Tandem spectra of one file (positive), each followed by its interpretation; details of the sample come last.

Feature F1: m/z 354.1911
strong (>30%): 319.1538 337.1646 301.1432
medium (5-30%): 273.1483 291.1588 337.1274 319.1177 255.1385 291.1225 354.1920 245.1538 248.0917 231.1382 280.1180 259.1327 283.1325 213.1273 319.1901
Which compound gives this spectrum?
C18H28NO6+; most likely C18H24O6 as [M+NH4]+. No structure assigned. (p = 0.97). Observed at 351 s.

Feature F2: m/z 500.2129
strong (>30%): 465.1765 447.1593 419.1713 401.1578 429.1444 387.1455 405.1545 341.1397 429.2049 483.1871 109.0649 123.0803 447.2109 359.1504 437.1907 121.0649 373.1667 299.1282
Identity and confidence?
Assigned ions: 483.1871 C23H31O11+, 465.1765 C23H29O10+, 419.1713 C22H27O8+, 405.1545 C21H25O8+. Composition C23H34NO11+; not identified further. (p = 1.00). Observed at 329 s.

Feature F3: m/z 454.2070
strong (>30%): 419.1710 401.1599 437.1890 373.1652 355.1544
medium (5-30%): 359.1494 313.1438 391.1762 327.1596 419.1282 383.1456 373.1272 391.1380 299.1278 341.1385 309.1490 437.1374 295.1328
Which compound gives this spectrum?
C22H32NO9+; most likely C22H28O9 as [M+NH4]+. No structure assigned. Likely class: Prenol lipids. (p = 0.95). Observed at 330 s.

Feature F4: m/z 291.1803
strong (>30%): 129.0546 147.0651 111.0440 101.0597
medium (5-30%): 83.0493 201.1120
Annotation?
C14H27O6+; most likely C14H26O6 as [M+H]+. No structure assigned. Likely class: Fatty Acyls. (p = 0.99). Observed at 331 s.

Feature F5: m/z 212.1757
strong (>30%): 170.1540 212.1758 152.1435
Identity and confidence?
Peaks explained: 170.1540 C10H20NO+, 152.1435 C10H18N+. C11H22N3O+; most likely C11H21N3O as [M+H]+. No structure assigned. (p = 0.82). Observed at 326 s.

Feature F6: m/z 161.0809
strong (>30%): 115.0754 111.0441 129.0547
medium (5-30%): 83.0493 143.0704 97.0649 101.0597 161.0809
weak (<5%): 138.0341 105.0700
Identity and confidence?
Composition C7H13O4+; not identified further. Possibly formed in the source. (p = 1.00). Observed at 349 s.

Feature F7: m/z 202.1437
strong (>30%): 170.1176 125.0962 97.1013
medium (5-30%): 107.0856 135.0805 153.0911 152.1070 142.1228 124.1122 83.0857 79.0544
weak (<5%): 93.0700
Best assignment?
Fragments: 170.1176 C9H16NO2+, 125.0962 C8H13O+. C10H20NO3+; most likely C10H19NO3 as [M+H]+. No structure assigned. Likely class: Fatty Acyls. (p = 0.99). Observed at 340 s.
Ranked candidates for C10H19NO3 [M+H]+: methyl 9-amino-9-oxononanoate, COC(=O)CCCCCCCC(N)=O (0.42); 10-amino-10-oxodecanoic acid, NC(=O)CCCCCCCCC(=O)O (0.03); 8-amino-3,6-dimethyl-8-oxooctanoic acid, CC(CCC(C)CC(=O)O)CC(N)=O (0.03); other (0.52)

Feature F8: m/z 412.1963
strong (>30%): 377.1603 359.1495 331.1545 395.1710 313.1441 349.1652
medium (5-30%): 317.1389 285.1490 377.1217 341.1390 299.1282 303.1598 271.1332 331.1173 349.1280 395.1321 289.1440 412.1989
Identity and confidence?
C20H30NO8+; most likely C20H26O8 as [M+NH4]+. No structure assigned. (p = 0.99). Observed at 333 s.

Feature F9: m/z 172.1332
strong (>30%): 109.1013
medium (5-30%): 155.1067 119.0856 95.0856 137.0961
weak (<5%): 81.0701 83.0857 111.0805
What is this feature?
C9H18NO2+; most likely C9H14O2 as [M+NH4]+. No structure assigned. (p = 0.83). Observed at 352 s.

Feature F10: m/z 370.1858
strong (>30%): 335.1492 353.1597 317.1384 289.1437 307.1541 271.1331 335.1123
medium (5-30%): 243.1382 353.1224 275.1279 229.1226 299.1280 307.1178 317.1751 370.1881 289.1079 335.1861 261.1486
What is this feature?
Fragment formulas: 353.1597 C18H25O7+, 335.1492 C18H23O6+. C18H28NO7+; most likely C18H24O7 as [M+NH4]+. No structure assigned. (p = 0.99). Observed at 327 s.

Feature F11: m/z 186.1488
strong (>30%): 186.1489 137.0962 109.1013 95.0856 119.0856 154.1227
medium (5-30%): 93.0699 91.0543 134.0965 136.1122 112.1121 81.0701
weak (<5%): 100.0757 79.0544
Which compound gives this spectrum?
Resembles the [M+H]+ spectrum of gabapentin (NCC1(CC(=O)O)CCCCC1, m/z 172.1332); the precursor differs by +CH2. 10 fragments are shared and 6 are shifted. Likely C10H19NO2, observed as [M+H]+. The formula is firmer than the structure. Observed at 352 s.

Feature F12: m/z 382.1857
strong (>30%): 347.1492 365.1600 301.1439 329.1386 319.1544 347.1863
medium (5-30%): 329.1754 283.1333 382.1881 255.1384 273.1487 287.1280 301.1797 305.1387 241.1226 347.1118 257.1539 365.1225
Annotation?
Composition C19H28NO7+; not identified further. (p = 1.00). Observed at 346 s.

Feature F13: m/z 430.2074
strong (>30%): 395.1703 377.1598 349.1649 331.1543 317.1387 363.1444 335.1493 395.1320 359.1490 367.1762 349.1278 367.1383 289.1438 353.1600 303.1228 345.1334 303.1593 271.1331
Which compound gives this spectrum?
C20H32NO9+; most likely C20H28O9 as [M+NH4]+. No structure assigned. (p = 0.97). Observed at 356 s.

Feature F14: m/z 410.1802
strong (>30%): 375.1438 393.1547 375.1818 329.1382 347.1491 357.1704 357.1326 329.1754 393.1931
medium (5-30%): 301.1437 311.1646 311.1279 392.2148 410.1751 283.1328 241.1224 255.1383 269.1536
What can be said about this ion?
C20H28NO8+; most likely C20H24O8 as [M+NH4]+. No structure assigned. (p = 0.96). Observed at 351 s.

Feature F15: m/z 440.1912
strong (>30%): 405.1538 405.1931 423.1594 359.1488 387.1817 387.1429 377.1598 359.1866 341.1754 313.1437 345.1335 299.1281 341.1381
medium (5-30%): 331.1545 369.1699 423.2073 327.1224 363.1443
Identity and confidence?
Assigned ions: 405.1538 C21H25O8+, 359.1488 C20H23O6+. C21H30NO9+; most likely C21H26O9 as [M+NH4]+. No structure assigned. (p = 0.95). Observed at 355 s.

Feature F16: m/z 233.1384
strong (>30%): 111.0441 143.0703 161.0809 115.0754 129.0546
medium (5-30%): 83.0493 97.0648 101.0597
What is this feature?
Composition C11H21O5+; not identified further. (p = 1.00). Observed at 348 s.

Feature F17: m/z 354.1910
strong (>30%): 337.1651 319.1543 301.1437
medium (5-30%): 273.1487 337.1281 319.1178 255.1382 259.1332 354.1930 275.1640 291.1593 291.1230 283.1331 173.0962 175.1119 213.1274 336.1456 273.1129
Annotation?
C18H28NO6+; most likely C18H24O6 as [M+NH4]+. No structure assigned. (p = 0.96). Observed at 326 s.

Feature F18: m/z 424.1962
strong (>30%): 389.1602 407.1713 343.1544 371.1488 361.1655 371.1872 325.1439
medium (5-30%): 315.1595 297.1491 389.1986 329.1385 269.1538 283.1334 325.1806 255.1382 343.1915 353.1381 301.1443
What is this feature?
Fragments: 407.1713 C21H27O8+, 389.1602 C21H25O7+, 371.1488 C21H23O6+, 343.1544 C20H23O5+. C21H30NO8+; most likely C21H26O8 as [M+NH4]+. No structure assigned. (p = 0.93). Observed at 348 s.

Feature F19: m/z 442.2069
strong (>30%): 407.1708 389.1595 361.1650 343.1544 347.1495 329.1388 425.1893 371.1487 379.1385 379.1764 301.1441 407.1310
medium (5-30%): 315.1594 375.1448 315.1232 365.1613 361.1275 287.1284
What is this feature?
Fragment formulas: 407.1708 C21H27O8+, 389.1595 C21H25O7+. C21H32NO9+; most likely C21H28O9 as [M+NH4]+. No structure assigned. (p = 0.99). Observed at 347 s.

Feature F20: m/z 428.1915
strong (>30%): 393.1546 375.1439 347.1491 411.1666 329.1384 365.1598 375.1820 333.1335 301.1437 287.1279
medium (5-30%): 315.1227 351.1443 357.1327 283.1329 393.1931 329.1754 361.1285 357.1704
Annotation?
Assigned ions: 393.1546 C20H25O8+, 375.1439 C20H23O7+, 347.1491 C19H23O6+, 329.1384 C19H21O5+. C20H30NO9+; most likely C20H26O9 as [M+NH4]+. No structure assigned. (p = 0.99). Observed at 325 s.

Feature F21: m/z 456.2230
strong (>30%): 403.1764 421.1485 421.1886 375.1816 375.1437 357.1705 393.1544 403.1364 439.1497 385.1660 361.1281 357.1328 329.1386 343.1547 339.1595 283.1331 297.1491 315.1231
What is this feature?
Main product ions: 403.1764 C22H27O7+, 375.1816 C21H27O6+, 375.1437 C20H23O7+, 357.1705 C21H25O5+. C22H34NO9+; most likely C22H30O9 as [M+NH4]+. No structure assigned. (p = 0.96). Observed at 344 s.

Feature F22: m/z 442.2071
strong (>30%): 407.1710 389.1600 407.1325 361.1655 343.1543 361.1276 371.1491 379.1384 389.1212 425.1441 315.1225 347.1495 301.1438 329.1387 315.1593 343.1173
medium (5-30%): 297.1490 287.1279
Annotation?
C21H32NO9+; most likely C21H28O9 as [M+NH4]+. No structure assigned. (p = 0.96). Observed at 311 s.

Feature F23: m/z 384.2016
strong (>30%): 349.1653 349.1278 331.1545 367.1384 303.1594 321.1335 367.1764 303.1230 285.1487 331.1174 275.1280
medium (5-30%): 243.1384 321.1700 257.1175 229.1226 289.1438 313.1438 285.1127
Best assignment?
Fragment formulas: 367.1764 C19H27O7+, 349.1653 C19H25O6+, 331.1545 C19H23O5+, 321.1335 C17H21O6+, 303.1594 C18H23O4+, 303.1230 C17H19O5+. C19H30NO7+; most likely C19H26O7 as [M+NH4]+. No structure assigned. (p = 0.99). Observed at 328 s.

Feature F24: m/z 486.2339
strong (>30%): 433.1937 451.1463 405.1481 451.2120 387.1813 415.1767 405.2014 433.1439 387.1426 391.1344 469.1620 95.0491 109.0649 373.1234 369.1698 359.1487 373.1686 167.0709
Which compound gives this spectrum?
Composition C23H36NO10+; not identified further. (p = 0.96). Observed at 347 s.

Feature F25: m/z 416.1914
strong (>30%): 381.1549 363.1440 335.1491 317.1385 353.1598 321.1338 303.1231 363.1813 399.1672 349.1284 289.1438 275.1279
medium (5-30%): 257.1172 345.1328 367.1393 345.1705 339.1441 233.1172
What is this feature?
C19H30NO9+; most likely C19H26O9 as [M+NH4]+. No structure assigned. (p = 0.91). Observed at 333 s.

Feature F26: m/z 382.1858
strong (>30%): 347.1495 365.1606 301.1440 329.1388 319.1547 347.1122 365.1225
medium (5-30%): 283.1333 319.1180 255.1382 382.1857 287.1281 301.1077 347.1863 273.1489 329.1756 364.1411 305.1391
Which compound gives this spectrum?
Composition C19H28NO7+; not identified further. (p = 1.00). Observed at 310 s.

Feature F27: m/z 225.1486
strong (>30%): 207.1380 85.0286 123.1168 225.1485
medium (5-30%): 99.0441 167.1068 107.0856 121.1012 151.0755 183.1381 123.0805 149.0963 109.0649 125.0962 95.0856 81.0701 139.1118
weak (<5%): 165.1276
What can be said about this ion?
Composition C13H21O3+; not identified further. (p = 1.00). Observed at 319 s.

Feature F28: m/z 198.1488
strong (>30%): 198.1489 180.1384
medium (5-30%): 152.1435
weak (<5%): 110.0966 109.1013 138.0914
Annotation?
Composition C11H20NO2+; not identified further. (p = 1.00). Observed at 338 s.

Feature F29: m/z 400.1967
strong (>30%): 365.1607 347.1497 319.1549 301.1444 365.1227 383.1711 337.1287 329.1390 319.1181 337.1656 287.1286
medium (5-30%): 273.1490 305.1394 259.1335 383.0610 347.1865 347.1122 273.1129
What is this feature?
Assigned ions: 365.1607 C19H25O7+, 347.1497 C19H23O6+. C19H30NO8+; most likely C19H26O8 as [M+NH4]+. No structure assigned. (p = 0.99). Observed at 317 s.

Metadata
Source given for the study: environmental samples
Mass spectrometer: Q Exactive
Study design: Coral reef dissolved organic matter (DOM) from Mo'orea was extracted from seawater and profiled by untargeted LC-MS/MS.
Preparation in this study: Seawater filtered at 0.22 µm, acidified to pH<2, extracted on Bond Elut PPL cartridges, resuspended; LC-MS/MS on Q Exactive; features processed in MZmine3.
Method: Q Exactive LC-MS/MS, PPL extract
Setting: coral reef, Mo'orea
Material: seawater DOM (PPL extract)
Dataset: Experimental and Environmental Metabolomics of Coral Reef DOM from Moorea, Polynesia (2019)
